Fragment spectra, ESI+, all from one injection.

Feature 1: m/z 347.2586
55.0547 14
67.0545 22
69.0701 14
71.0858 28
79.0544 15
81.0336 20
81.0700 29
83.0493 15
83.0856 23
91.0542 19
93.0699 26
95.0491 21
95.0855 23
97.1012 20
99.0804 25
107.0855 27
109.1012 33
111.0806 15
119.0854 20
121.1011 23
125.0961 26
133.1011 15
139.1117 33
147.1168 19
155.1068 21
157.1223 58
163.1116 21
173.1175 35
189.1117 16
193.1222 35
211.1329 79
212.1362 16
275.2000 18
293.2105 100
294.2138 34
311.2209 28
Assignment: Best ion formula, uncertain: C22H35O3+. Estimated probability 0.78. RT = 196 s

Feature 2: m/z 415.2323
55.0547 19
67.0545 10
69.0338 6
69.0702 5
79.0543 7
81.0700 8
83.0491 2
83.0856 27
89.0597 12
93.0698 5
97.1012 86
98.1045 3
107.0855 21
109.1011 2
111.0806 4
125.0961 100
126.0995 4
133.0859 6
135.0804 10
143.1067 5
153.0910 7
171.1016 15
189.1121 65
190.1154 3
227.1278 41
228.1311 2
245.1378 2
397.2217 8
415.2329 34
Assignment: The ion is C21H35O8+. Estimated probability 0.94. RT = 190 s

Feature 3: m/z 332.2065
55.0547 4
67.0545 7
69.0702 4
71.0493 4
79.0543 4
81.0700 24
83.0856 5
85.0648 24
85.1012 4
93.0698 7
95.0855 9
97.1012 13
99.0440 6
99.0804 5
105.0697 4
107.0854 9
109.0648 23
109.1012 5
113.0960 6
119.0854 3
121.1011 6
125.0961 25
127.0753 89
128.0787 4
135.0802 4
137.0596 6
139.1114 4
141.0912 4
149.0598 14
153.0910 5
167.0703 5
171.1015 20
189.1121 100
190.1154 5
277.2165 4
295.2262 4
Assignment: Likely formula C16H26O6 ([M+NH4]+, ion C16H30NO6+). Estimated probability 0.93. RT = 195 s

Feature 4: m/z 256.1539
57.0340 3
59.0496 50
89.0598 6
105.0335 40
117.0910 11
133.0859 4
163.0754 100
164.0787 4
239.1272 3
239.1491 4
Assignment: The ion is C13H22NO4+. Likely class: Benzene and substituted derivatives. Estimated probability 1.00. RT = 186 s

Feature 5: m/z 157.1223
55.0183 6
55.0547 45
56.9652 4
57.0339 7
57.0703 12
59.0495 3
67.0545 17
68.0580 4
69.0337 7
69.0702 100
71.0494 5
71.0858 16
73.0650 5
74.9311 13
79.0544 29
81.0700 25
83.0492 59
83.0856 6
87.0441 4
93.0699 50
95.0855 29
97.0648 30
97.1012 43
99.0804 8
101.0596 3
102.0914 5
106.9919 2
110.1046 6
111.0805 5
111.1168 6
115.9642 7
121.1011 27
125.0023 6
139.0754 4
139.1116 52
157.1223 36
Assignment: The ion is C9H17O2+. Estimated probability 1.00. RT = 199 s

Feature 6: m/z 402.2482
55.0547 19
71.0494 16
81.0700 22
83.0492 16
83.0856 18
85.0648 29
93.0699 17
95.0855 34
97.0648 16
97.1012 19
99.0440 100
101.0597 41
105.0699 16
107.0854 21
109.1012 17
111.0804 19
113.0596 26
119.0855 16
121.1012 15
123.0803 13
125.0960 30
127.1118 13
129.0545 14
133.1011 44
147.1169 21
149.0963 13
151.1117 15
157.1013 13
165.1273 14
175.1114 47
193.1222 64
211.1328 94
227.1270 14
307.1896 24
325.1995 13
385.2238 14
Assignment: Likely formula C20H32O7 ([M+NH4]+, ion C20H36NO7+). Estimated probability 0.77. RT = 192 s

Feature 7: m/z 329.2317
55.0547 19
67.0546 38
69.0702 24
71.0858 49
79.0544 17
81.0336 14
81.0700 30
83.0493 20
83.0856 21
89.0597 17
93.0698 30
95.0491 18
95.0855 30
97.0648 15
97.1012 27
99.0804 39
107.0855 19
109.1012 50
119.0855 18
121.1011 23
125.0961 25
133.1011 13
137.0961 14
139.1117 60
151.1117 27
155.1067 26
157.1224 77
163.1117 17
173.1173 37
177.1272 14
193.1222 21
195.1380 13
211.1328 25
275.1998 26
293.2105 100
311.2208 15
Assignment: Likely formula C18H32O5 ([M+H]+, ion C18H33O5+). Estimated probability 0.83. RT = 196 s

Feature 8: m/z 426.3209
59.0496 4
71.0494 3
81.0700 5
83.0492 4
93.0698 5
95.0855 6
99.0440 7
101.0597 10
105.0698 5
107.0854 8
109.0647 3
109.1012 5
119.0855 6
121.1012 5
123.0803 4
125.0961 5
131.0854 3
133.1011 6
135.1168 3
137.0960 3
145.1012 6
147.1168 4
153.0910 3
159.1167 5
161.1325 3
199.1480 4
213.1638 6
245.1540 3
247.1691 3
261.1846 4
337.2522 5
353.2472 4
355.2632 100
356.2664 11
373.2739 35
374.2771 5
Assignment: [M+NH4]+ of C24H40O5. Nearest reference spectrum cholic acid, CC(CCC(=O)O)C1CCC2C3C(O)CC4CC(O)CCC4(C)C3CC(O)C12C; the fit is partial, so an isomer is as likely. Compound class: Steroids and steroid derivatives. RT = 197 s

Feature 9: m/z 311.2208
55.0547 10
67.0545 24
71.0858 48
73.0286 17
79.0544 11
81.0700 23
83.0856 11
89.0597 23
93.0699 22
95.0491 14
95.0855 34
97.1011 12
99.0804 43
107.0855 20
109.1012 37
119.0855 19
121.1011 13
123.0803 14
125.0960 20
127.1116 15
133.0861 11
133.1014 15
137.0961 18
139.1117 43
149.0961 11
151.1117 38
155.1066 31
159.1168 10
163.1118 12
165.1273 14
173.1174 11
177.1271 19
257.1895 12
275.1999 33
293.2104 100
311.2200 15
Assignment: The ion is C18H31O4+. Estimated probability 1.00. RT = 196 s

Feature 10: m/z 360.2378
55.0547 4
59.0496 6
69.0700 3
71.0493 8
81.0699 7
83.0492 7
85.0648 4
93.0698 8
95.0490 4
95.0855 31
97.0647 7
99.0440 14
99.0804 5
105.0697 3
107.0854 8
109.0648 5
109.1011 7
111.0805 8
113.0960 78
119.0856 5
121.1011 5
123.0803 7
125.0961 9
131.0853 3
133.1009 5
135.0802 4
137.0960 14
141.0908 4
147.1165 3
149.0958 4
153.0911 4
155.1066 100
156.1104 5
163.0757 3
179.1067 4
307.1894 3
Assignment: Likely formula C18H30O6 ([M+NH4]+, ion C18H34NO6+). Estimated probability 0.96. RT = 192 s

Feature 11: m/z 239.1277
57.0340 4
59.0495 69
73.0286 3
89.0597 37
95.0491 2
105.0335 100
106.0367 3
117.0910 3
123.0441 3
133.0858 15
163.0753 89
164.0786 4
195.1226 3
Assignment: Likely formula C13H18O4 ([M+H]+, ion C13H19O4+). Estimated probability 0.97. RT = 188 s.
Ranked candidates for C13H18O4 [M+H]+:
- 2-[2-(2-methoxyethoxy)ethoxy]-1-phenylethanone, COCCOCCOCC(=O)c1ccccc1: 0.14
- 1-(2-hydroxypropoxy)propan-2-yl benzoate, CC(O)COCC(C)OC(=O)c1ccccc1: 0.09
- not listed: 0.77

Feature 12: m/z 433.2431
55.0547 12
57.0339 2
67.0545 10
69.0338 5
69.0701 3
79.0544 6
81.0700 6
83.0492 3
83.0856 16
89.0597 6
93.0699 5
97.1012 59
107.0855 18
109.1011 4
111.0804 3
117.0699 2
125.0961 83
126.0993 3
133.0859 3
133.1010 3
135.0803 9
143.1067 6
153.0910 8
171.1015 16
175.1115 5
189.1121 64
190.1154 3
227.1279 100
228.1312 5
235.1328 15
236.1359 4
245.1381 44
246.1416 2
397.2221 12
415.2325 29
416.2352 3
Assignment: Best ion formula, uncertain: C21H37O9+. RT = 191 s

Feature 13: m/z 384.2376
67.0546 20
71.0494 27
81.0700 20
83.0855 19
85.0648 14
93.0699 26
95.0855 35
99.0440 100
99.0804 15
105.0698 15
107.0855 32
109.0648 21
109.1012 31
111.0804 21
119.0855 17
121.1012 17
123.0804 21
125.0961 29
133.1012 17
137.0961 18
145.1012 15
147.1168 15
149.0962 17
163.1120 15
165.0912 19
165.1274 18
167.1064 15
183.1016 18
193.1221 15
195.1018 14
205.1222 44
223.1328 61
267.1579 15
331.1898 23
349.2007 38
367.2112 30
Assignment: Likely formula C20H30O6 ([M+NH4]+, ion C20H34NO6+). Estimated probability 0.94. RT = 198 s

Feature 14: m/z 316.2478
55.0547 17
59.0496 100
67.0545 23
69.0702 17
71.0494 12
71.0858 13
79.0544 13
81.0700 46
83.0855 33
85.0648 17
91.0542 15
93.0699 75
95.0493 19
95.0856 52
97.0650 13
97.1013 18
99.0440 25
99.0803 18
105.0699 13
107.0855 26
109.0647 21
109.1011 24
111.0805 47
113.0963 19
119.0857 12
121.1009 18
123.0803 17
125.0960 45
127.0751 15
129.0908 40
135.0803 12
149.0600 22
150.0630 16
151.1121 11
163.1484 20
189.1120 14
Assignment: Best ion formula, uncertain: C17H34NO4+. Estimated probability 0.83. RT = 196 s

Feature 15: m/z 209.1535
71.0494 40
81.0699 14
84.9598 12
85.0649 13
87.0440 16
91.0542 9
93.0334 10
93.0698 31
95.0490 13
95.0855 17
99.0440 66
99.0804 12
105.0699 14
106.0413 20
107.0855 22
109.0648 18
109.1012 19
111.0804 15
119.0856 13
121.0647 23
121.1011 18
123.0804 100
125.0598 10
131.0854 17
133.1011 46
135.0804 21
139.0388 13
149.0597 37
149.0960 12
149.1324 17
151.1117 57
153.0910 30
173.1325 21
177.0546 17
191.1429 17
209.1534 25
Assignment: The ion is C13H21O2+. Estimated probability 1.00. RT = 192 s

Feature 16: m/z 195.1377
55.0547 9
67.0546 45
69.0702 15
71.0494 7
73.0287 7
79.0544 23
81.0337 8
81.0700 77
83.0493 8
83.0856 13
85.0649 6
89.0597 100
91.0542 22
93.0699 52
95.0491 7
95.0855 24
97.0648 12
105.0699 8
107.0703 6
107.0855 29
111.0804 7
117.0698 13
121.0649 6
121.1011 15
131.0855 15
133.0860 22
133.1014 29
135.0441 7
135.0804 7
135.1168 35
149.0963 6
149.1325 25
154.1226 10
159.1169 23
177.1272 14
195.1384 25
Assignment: The ion is C12H19O2+. Estimated probability 1.00. RT = 185 s

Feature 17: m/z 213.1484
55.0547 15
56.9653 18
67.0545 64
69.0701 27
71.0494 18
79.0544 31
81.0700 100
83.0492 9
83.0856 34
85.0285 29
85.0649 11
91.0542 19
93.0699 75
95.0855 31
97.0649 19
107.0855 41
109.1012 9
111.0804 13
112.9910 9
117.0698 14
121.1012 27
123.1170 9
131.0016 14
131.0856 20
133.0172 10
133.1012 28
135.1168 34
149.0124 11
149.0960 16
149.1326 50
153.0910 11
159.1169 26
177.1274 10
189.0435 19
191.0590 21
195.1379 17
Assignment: The ion is C12H21O3+. Estimated probability 1.00. RT = 185 s

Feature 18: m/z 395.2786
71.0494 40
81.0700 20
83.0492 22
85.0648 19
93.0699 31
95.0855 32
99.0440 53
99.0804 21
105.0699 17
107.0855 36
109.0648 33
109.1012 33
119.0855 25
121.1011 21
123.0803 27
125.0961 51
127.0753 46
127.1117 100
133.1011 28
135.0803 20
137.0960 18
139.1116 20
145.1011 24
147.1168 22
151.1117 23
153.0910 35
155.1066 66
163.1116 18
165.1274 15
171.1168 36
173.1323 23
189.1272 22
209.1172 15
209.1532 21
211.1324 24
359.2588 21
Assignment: The ion is C23H39O5+. Estimated probability 0.96. RT = 186 s

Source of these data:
Source given for the study: environmental samples
Mass spectrometer: Q Exactive
Preparation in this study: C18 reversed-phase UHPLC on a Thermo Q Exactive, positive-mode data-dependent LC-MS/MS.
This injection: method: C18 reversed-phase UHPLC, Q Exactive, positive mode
Data set: EMP 500 Metabolomics
